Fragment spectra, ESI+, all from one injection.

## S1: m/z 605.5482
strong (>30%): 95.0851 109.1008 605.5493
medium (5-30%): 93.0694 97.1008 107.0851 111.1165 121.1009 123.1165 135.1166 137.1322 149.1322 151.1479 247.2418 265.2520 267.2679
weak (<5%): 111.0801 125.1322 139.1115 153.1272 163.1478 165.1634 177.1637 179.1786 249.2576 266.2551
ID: Composition C39H73O4+; not identified further. Likely class: Glycerolipids. Estimated probability 0.96. Retention time: 1713 s.
Assigned peaks: m/z 93.0694 C7H9+ | m/z 95.0851 C7H11+ | m/z 97.1008 C7H13+ | m/z 107.0851 C8H11+ | m/z 109.1008 C8H13+ | m/z 111.0801 C7H11O+ | m/z 111.1165 C8H15+ | m/z 121.1009 C9H13+ | m/z 123.1165 C9H15+ | m/z 125.1322 C9H17+ | m/z 135.1166 C10H15+ | m/z 137.1322 C10H17+ | m/z 139.1115 C9H15O+ | m/z 149.1322 C11H17+ | m/z 151.1479 C11H19+ | m/z 153.1272 C10H17O+ | m/z 163.1478 C12H19+ | m/z 165.1634 C12H21+ | m/z 177.1637 C13H21+ | m/z 179.1786 C13H23+ | m/z 247.2418 C18H31+ | m/z 249.2576 C18H33+ | m/z 265.2520 C18H33O+ | m/z 267.2679 C18H35O+ | m/z 605.5493 precursor

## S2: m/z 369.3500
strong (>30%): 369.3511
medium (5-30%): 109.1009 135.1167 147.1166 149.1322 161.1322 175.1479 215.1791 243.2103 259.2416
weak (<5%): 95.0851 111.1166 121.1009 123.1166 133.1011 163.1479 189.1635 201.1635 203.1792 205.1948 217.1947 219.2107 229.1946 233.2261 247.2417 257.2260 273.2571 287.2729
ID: Composition C27H45+; not identified further. Likely class: Steroids and steroid derivatives. Estimated probability 1.00. Retention time: 1719 s.
Assigned peaks: m/z 95.0851 C7H11+ | m/z 109.1009 C8H13+ | m/z 111.1166 C8H15+ | m/z 121.1009 C9H13+ | m/z 123.1166 C9H15+ | m/z 133.1011 C10H13+ | m/z 135.1167 C10H15+ | m/z 147.1166 C11H15+ | m/z 149.1322 C11H17+ | m/z 161.1322 C12H17+ | m/z 163.1479 C12H19+ | m/z 175.1479 C13H19+ (loss of C14H26) | m/z 189.1635 C14H21+ (loss of C13H24) | m/z 201.1635 C15H21+ (loss of C12H24) | m/z 203.1792 C15H23+ (loss of C12H22) | m/z 205.1948 C15H25+ (loss of C12H20) | m/z 215.1791 C16H23+ (loss of C11H22) | m/z 217.1947 C16H25+ (loss of C11H20) | m/z 219.2107 C16H27+ (loss of C11H18) | m/z 229.1946 C17H25+ (loss of C10H20) | m/z 233.2261 C17H29+ (loss of C10H16) | m/z 243.2103 C18H27+ (loss of C9H18) | m/z 247.2417 C18H31+ (loss of C9H14) | m/z 257.2260 C19H29+ (loss of C8H16) | m/z 259.2416 C19H31+ (loss of C8H14) | m/z 273.2571 C20H33+ (loss of C7H12) | m/z 287.2729 C21H35+ (loss of C6H10) | m/z 369.3511 precursor

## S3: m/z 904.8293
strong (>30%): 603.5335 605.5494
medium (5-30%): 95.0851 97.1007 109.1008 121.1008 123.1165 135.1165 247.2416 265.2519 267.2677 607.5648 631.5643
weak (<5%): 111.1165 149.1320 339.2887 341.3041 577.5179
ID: Level 3: TG 54:2 | C57H106O6 | [M+NH4]+. Only the total of carbons and double bonds is known. Retention time: 1720 s.
Assigned peaks: m/z 95.0851 C7H11+ | m/z 97.1007 C7H13+ | m/z 109.1008 C8H13+ | m/z 111.1165 C8H15+ | m/z 121.1008 C9H13+ | m/z 123.1165 C9H15+ | m/z 135.1165 C10H15+ | m/z 149.1320 C11H17+ | m/z 247.2416 C18H31+ | m/z 265.2519 C18H33O+ | m/z 267.2677 C18H35O+ | m/z 339.2887 C21H39O3+ | m/z 341.3041 C21H41O3+ | m/z 577.5179 C37H69O4+ | m/z 603.5335 C39H71O4+ | m/z 605.5494 C39H73O4+ | m/z 607.5648 C39H75O4+ | m/z 631.5643 C41H75O4+

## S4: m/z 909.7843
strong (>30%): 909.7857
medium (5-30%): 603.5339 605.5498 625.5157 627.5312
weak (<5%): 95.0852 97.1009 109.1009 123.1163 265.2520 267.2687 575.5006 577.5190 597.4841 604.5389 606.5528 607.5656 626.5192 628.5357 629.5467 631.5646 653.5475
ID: Ion C57H106NaO6+, likely [M+Na]+ of C57H106O6; structure open. Likely class: Glycerolipids. Estimated probability 0.99. Retention time: 1720 s.
Assigned peaks: m/z 95.0852 C7H11+ | m/z 97.1009 C7H13+ | m/z 109.1009 C8H13+ | m/z 123.1163 C9H15+ | m/z 265.2520 C18H33O+ | m/z 577.5190 C37H69O4+ | m/z 597.4841 C37H66NaO4+ | m/z 603.5339 C39H71O4+ | m/z 605.5498 C39H73O4+ | m/z 607.5656 C39H75O4+ | m/z 625.5157 C39H70NaO4+ | m/z 631.5646 C41H75O4+ | m/z 653.5475 C41H74NaO4+ | m/z 909.7857 precursor

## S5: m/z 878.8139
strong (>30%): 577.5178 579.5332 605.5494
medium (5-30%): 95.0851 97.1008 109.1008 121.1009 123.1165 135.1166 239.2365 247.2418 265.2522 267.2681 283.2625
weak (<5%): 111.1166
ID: Lipid: TG 52:1 (C55H104O6, [M+NH4]+). Retention time: 1720 s.
Assigned peaks: m/z 95.0851 C7H11+ | m/z 97.1008 C7H13+ | m/z 109.1008 C8H13+ | m/z 111.1166 C8H15+ | m/z 121.1009 C9H13+ | m/z 123.1165 C9H15+ | m/z 135.1166 C10H15+ | m/z 239.2365 C16H31O+ | m/z 247.2418 C18H31+ | m/z 265.2522 C18H33O+ | m/z 267.2681 C18H35O+ | m/z 283.2625 C18H35O2+ | m/z 577.5178 C37H69O4+ | m/z 579.5332 C37H71O4+ | m/z 605.5494 C39H73O4+

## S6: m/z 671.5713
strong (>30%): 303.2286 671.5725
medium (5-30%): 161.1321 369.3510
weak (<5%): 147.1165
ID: [M+Na]+ of C45H76O2. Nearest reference: CE 18:2; the fit is partial. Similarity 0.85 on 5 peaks. Retention time: 1722 s.
Assigned peaks: m/z 161.1321 C12H17+ | m/z 303.2286 C18H32NaO2+ | m/z 369.3510 C27H45+ | m/z 671.5725 precursor

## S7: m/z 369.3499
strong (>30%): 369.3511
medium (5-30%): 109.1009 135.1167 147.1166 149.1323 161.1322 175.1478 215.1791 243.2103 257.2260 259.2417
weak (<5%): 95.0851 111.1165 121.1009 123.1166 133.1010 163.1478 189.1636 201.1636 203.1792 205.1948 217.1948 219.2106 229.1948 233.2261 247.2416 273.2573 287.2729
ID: Composition C27H45+; not identified further. Likely class: Steroids and steroid derivatives. Estimated probability 1.00. Retention time: 1730 s.
Assigned peaks: m/z 95.0851 C7H11+ | m/z 109.1009 C8H13+ | m/z 111.1165 C8H15+ | m/z 121.1009 C9H13+ | m/z 123.1166 C9H15+ | m/z 133.1010 C10H13+ | m/z 135.1167 C10H15+ | m/z 147.1166 C11H15+ | m/z 149.1323 C11H17+ | m/z 161.1322 C12H17+ | m/z 163.1478 C12H19+ | m/z 175.1478 C13H19+ (loss of C14H26) | m/z 189.1636 C14H21+ (loss of C13H24) | m/z 201.1636 C15H21+ (loss of C12H24) | m/z 203.1792 C15H23+ (loss of C12H22) | m/z 205.1948 C15H25+ (loss of C12H20) | m/z 215.1791 C16H23+ (loss of C11H22) | m/z 217.1948 C16H25+ (loss of C11H20) | m/z 219.2106 C16H27+ (loss of C11H18) | m/z 229.1948 C17H25+ (loss of C10H20) | m/z 233.2261 C17H29+ (loss of C10H16) | m/z 243.2103 C18H27+ (loss of C9H18) | m/z 247.2416 C18H31+ (loss of C9H14) | m/z 257.2260 C19H29+ (loss of C8H16) | m/z 259.2417 C19H31+ (loss of C8H14) | m/z 273.2573 C20H33+ (loss of C7H12) | m/z 287.2729 C21H35+ (loss of C6H10) | m/z 369.3511 precursor

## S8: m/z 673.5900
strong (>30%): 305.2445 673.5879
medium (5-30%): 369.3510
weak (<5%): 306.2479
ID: Ion C45H78NaO2+, likely [M+Na]+ of C45H78O2; structure open. Likely class: Steroids and steroid derivatives. Estimated probability 0.95. Retention time: 1734 s.
Assigned peaks: m/z 305.2445 C18H34NaO2+ | m/z 369.3510 C27H45+ | m/z 673.5879 precursor

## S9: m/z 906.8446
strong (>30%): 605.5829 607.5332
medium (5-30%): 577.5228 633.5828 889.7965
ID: Ion C57H112NO6+, likely [M+NH4]+ of C57H108O6; structure open. Likely class: Glycerolipids. Estimated probability 0.97. Retention time: 1740 s.
Assigned peaks: m/z 605.5829 C40H77O3+

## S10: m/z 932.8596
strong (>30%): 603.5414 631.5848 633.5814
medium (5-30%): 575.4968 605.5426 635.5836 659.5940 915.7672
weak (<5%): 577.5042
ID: Composition C59H114NO6+; not identified further. Likely class: Glycerolipids. Estimated probability 0.98. Retention time: 1741 s.
Assigned peaks: m/z 631.5848 C38H79O6+ | m/z 633.5814 C41H77O4+ | m/z 659.5940 C43H79O4+

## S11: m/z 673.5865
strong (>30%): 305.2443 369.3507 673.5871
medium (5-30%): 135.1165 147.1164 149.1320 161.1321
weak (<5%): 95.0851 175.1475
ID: Ion C45H78NaO2+, likely [M+Na]+ of C45H78O2; structure open. Likely class: Steroids and steroid derivatives. Estimated probability 0.97. Retention time: 1744 s.
Assigned peaks: m/z 95.0851 C7H11+ | m/z 135.1165 C10H15+ | m/z 147.1164 C11H15+ | m/z 149.1320 C11H17+ | m/z 161.1321 C12H17+ | m/z 175.1475 C13H19+ | m/z 305.2443 C18H34NaO2+ | m/z 369.3507 C27H45+ | m/z 673.5871 precursor

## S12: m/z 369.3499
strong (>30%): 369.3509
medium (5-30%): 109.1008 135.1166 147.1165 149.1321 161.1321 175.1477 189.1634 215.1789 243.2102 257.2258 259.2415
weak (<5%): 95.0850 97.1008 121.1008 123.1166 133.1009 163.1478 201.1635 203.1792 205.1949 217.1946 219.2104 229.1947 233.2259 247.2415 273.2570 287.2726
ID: Composition C27H45+; not identified further. Likely class: Steroids and steroid derivatives. Estimated probability 1.00. Retention time: 1749 s.
Assigned peaks: m/z 95.0850 C7H11+ | m/z 97.1008 C7H13+ | m/z 109.1008 C8H13+ | m/z 121.1008 C9H13+ | m/z 123.1166 C9H15+ | m/z 133.1009 C10H13+ | m/z 135.1166 C10H15+ | m/z 147.1165 C11H15+ | m/z 149.1321 C11H17+ | m/z 161.1321 C12H17+ | m/z 163.1478 C12H19+ | m/z 175.1477 C13H19+ (loss of C14H26) | m/z 189.1634 C14H21+ (loss of C13H24) | m/z 201.1635 C15H21+ (loss of C12H24) | m/z 203.1792 C15H23+ (loss of C12H22) | m/z 205.1949 C15H25+ (loss of C12H20) | m/z 215.1789 C16H23+ (loss of C11H22) | m/z 217.1946 C16H25+ (loss of C11H20) | m/z 219.2104 C16H27+ (loss of C11H18) | m/z 229.1947 C17H25+ (loss of C10H20) | m/z 233.2259 C17H29+ (loss of C10H16) | m/z 243.2102 C18H27+ (loss of C9H18) | m/z 247.2415 C18H31+ (loss of C9H14) | m/z 257.2258 C19H29+ (loss of C8H16) | m/z 259.2415 C19H31+ (loss of C8H14) | m/z 273.2570 C20H33+ (loss of C7H12) | m/z 287.2726 C21H35+ (loss of C6H10) | m/z 369.3509 precursor

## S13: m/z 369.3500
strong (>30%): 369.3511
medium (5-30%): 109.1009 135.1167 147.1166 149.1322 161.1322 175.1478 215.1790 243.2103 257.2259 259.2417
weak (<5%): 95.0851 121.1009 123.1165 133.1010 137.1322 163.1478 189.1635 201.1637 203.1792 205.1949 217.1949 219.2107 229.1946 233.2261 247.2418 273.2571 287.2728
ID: Composition C27H45+; not identified further. Estimated probability 1.00. Retention time: 1758 s.
Assigned peaks: m/z 95.0851 C7H11+ | m/z 109.1009 C8H13+ | m/z 121.1009 C9H13+ | m/z 123.1165 C9H15+ | m/z 133.1010 C10H13+ | m/z 135.1167 C10H15+ | m/z 137.1322 C10H17+ | m/z 147.1166 C11H15+ | m/z 149.1322 C11H17+ | m/z 161.1322 C12H17+ | m/z 163.1478 C12H19+ | m/z 175.1478 C13H19+ (loss of C14H26) | m/z 189.1635 C14H21+ (loss of C13H24) | m/z 201.1637 C15H21+ (loss of C12H24) | m/z 203.1792 C15H23+ (loss of C12H22) | m/z 205.1949 C15H25+ (loss of C12H20) | m/z 215.1790 C16H23+ (loss of C11H22) | m/z 217.1949 C16H25+ (loss of C11H20) | m/z 219.2107 C16H27+ (loss of C11H18) | m/z 229.1946 C17H25+ (loss of C10H20) | m/z 233.2261 C17H29+ (loss of C10H16) | m/z 243.2103 C18H27+ (loss of C9H18) | m/z 247.2418 C18H31+ (loss of C9H14) | m/z 257.2259 C19H29+ (loss of C8H16) | m/z 259.2417 C19H31+ (loss of C8H14) | m/z 273.2571 C20H33+ (loss of C7H12) | m/z 287.2728 C21H35+ (loss of C6H10) | m/z 369.3511 precursor

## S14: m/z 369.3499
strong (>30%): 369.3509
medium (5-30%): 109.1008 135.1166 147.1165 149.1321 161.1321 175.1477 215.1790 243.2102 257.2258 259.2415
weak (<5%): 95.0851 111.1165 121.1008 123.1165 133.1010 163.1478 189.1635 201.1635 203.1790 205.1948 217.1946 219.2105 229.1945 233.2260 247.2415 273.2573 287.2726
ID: Composition C27H45+; not identified further. Likely class: Steroids and steroid derivatives. Estimated probability 1.00. Retention time: 1769 s.
Assigned peaks: m/z 95.0851 C7H11+ | m/z 109.1008 C8H13+ | m/z 111.1165 C8H15+ | m/z 121.1008 C9H13+ | m/z 123.1165 C9H15+ | m/z 133.1010 C10H13+ | m/z 135.1166 C10H15+ | m/z 147.1165 C11H15+ | m/z 149.1321 C11H17+ | m/z 161.1321 C12H17+ | m/z 163.1478 C12H19+ | m/z 175.1477 C13H19+ (loss of C14H26) | m/z 189.1635 C14H21+ (loss of C13H24) | m/z 201.1635 C15H21+ (loss of C12H24) | m/z 203.1790 C15H23+ (loss of C12H22) | m/z 205.1948 C15H25+ (loss of C12H20) | m/z 215.1790 C16H23+ (loss of C11H22) | m/z 217.1946 C16H25+ (loss of C11H20) | m/z 219.2105 C16H27+ (loss of C11H18) | m/z 229.1945 C17H25+ (loss of C10H20) | m/z 233.2260 C17H29+ (loss of C10H16) | m/z 243.2102 C18H27+ (loss of C9H18) | m/z 247.2415 C18H31+ (loss of C9H14) | m/z 257.2258 C19H29+ (loss of C8H16) | m/z 259.2415 C19H31+ (loss of C8H14) | m/z 273.2573 C20H33+ (loss of C7H12) | m/z 287.2726 C21H35+ (loss of C6H10) | m/z 369.3509 precursor

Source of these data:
Organism: Homo sapiens
MS platform: LTQ Velos ETD
Run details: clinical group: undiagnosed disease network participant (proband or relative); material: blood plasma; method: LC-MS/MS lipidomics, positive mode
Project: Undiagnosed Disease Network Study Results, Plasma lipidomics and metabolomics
